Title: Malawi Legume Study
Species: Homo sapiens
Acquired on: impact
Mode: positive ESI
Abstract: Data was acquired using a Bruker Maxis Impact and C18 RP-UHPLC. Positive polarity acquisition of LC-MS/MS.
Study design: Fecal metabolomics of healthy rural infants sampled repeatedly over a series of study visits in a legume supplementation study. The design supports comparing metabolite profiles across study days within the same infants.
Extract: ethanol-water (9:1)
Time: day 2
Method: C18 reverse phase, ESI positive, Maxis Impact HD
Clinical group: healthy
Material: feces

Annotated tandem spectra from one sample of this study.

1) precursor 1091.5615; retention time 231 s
strong (>30%): 163.061 [C6H11O5+] 423.365 [C30H47O+] 424.364 1091.571 [C53H87O23+ (precursor)]
medium (5-30%): 121.104 133.049 [C5H9O4+] 141.019 [C6H5O4+] 145.050 [C6H9O4+] 159.031 161.132 [C12H17+] 187.145 189.166 201.162 203.181 213.165 [C16H21+] 215.179 [C16H23+] 229.194 [C17H25+] 257.224 309.074 [C18H13O5+] 321.080 [C12H17O10+] 339.093 [C12H19O11+] 405.356 [C23H49O5+] 406.364 441.376 [C30H49O2+] 442.373 555.392 555.421 573.417 574.412 581.385 599.393 600.399 749.440 750.454 767.462 929.473 [C46H73O19+]
C53H87O23+; most likely C53H86O23 as [M+H]+. No structure assigned. (p = 0.92).
Chance of each structure for C53H86O23 [M+H]+: 9% CC1(C)CC(OC2OCC(O)C(O)C2O)C2(C)CCC3(C)C(=CCC4C5(C)CCC(OC6OC(C(=O)O)C(O)C(O)C6OC6OC(CO)C(O)C(O)C6OC6OC(CO)C(O)C(O)C6O)C(C)(CO)C5CCC43C)C2C1 (in silico); 8% CC1(C)CC2C3=CCC4C5(C)CCC(OC6OC(C(=O)O)C(O)C(O)C6OC6OC(CO)C(O)C(O)C6OC6OC(CO)C(O)C(O)C6O)C(C)(CO)C5CCC4(C)C3(C)CCC2(C)CC1OC1OCC(O)C(O)C1O; 83% other

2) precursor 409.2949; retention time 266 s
strong (>30%): 355.265 [C24H35O2+ (3 H2O lost)] 373.274 [C24H37O3+ (2 H2O lost)]
medium (5-30%): 86.069 95.049 [C6H7O+] 109.102 [C8H13+] 144.854 152.954 157.108 158.082 158.106 160.122 161.138 175.111 [C12H15O+] 187.116 195.070 196.145 213.170 215.121 215.154 271.233 277.107 289.102 303.001 314.807 316.107 318.165 319.143 340.168 356.268 357.280 372.997 373.406 374.278 375.109 391.056 403.077
The ion is C24H41O5+. Likely class: Steroids and steroid derivatives. (p = 0.99).
Chance of each structure for C24H40O5 [M+H]+: 9% Muricholic acid, CC(CCC(=O)O)C1CCC2C3C(O)C(O)C4CC(O)CCC4(C)C3CCC12C; 4% cholic acid, CC(CCC(=O)O)C1CCC2C3C(O)CC4CC(O)CCC4(C)C3CC(O)C12C; 87% other

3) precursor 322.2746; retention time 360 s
strong (>30%): 322.274 [C20H36NO2+ (precursor)]
medium (5-30%): 81.070 [C6H9+] 91.057 93.072 95.086 [C7H11+] 107.087 [C8H11+] 121.102 [C9H13+] 133.100 135.116 [C10H15+] 137.133 [C10H17+] 147.121 149.132 [C11H17+] 151.147 [C11H19+] 158.121 161.132 [C12H17+] 163.146 200.164 [C11H22NO2+] 226.179 [C13H24NO2+ (C7H12 lost)] 243.212 [C18H27+ (C2H9NO2 lost)] 244.213 261.220 [C18H29O+ (C2H7NO lost)] 263.233 281.248 [C18H33O2+ (C2H3N lost)] 304.262 [C20H34NO+ (H2O lost)] 305.260
weak (<5%): 97.101 [C7H13+] 109.101 [C8H13+] 111.116 [C8H15+] 119.086 [C9H11+] 159.113 186.145 228.169 233.224 240.191 252.182 255.217
The ion is C20H36NO2+. (p = 0.99)

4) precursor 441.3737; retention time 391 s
strong (>30%): 423.363 [C30H47O+ (H2O lost)] 441.373 [C30H49O2+ (precursor)]
medium (5-30%): 95.087 [C7H11+] 109.102 [C8H13+] 111.081 [C7H11O+] 119.087 [C9H11+] 121.102 [C9H13+] 123.118 [C9H15+] 133.102 [C10H13+] 135.117 [C10H15+] 145.101 [C11H13+] 147.118 [C11H15+] 149.133 [C11H17+] 159.118 [C12H15+] 161.133 [C12H17+] 163.149 [C12H19+] 175.147 [C13H19+] 177.164 [C13H21+] 189.164 [C14H21+] 191.180 [C14H23+] 193.158 195.176 201.164 [C15H21+] 203.179 [C15H23+] 207.174 215.180 [C16H23+] 217.195 [C16H25+] 219.175 [C15H23O+] 221.190 [C15H25O+] 229.195 [C17H25+] 233.191 [C16H25O+] 247.205 [C17H27O+] 383.330 405.353 411.364 424.367
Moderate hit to Soyaspongenol C, CC1(C)C=CC2(C)CCC3(C)C(=CCC4C5(C)CCC(O)C(C)(CO)C5CCC43C)C2C1; C30H48O2 as [M+H]+. The formula is firmer than the structure.

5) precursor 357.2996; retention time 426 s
strong (>30%): 95.087 [C7H11+] 247.244 [C18H31+] 265.252 [C18H33O+ (C3H8O3 lost)] 339.288 [C21H39O3+ (H2O lost)]
medium (5-30%): 75.048 81.072 83.091 97.068 97.104 109.104 111.117 [C8H15+] 112.124 121.082 121.103 123.118 125.075 135.121 137.132 [C10H17+] 143.136 149.131 150.137 151.149 [C11H19+] 163.075 164.155 165.165 [C12H21+] 169.153 175.152 179.185 226.948 243.070 266.257 273.105 300.135 340.254 340.295 355.259
The ion is C21H41O4+. (p = 1.00)

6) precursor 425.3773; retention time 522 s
strong (>30%): 425.377 [C30H49O+ (precursor)]
medium (5-30%): 95.087 109.101 [C8H13+] 121.101 [C9H13+] 133.104 135.118 [C10H15+] 163.148 [C12H19+] 175.149 [C13H19+] 184.889 191.181 [C14H23+] 193.159 [C13H21O+] 203.176 205.196 [C15H25+] 207.175 [C14H23O+] 215.181 [C16H23+] 217.197 [C16H25+] 219.174 [C15H23O+] 231.213 [C17H27+] 257.224 271.241 [C20H31+] 367.337 [C27H43+ (C3H6O lost)]
weak (<5%): 90.976 119.089 136.116 137.133 [C10H17+] 145.108 147.116 [C11H15+] 149.133 [C11H17+] 161.130 177.163 [C13H21+] 184.141 195.170 218.199 245.226 [C18H29+] 259.243 [C19H31+] 408.382
The ion is C30H49O+. (p = 1.00).
Chance of each structure: 17% Protopanaxadiol, CC(C)=CCCC(C)(O)C1CCC2(C)C1C(O)CC1C3(C)CCC(O)C(C)(C)C3CCC12C as [M+H-2H2O]+; 5% Lupenone, C=C(C)C1CCC2(C)CCC3(C)C(CCC4C5(C)CCC(=O)C(C)(C)C5CCC43C)C12 as [M+H]+; 4% 24-hydroxy-beta-amyrin, CC1(C)CCC2(C)CCC3(C)C(=CCC4C5(C)CCC(O)C(C)(CO)C5CCC43C)C2C1 as [M+H-H2O]+; 74% other
